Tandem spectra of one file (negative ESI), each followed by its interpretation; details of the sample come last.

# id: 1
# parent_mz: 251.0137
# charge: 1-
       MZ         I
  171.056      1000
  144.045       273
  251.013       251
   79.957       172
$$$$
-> Ion C10H7N2O4S-, likely [M-H]- of C10H8N2O4S; structure open. Collision energy 30.
Fragment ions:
251.013 precursor
171.056 C10H7N2O- (SO3 lost)
144.045 C9H6NO-

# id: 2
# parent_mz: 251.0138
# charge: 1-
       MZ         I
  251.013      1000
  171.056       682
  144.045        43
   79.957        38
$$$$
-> Ion C10H7N2O4S-, likely [M-H]- of C10H8N2O4S; structure open. Collision energy 20.
Fragment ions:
251.013 precursor
171.056 C10H7N2O- (SO3 lost)
144.045 C9H6NO-

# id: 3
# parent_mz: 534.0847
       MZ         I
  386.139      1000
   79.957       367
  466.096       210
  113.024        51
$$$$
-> Unknown. Collision energy 40.

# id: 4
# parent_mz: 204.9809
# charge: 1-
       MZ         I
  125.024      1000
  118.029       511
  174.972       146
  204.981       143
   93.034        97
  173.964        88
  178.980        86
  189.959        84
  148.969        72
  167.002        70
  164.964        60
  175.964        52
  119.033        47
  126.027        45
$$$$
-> Ion C6H5O6S-, likely [M-H]- of C6H6O6S; structure open. Collision energy 25.
Fragment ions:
204.981 precursor
125.024 C6H5O3- (SO3 lost)

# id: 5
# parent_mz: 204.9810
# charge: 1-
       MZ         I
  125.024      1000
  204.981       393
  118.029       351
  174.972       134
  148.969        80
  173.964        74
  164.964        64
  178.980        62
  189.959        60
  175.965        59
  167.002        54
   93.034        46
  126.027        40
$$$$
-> Ion C6H5O6S-, likely [M-H]- of C6H6O6S; structure open. Collision energy 20.
Fragment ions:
204.981 precursor
125.024 C6H5O3- (SO3 lost)

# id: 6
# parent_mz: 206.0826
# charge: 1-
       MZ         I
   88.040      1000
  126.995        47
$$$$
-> Composition C11H12NO3-; not identified further. Likely class: Carboxylic acids and derivatives. Collision energy 40.
Fragment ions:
88.040 C3H6NO2-

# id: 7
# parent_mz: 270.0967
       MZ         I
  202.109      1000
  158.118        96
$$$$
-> Not annotated. Collision energy 25.

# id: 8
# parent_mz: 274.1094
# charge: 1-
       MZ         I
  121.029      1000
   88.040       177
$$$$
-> C15H16NO4- fits the precursor and fragments; [M-H]- of C15H17NO4. Structure not assigned. Collision energy 30.
Fragment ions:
121.029 C7H5O2-
88.040 C3H6NO2-

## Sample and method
Source given for the study: Homo sapiens
Data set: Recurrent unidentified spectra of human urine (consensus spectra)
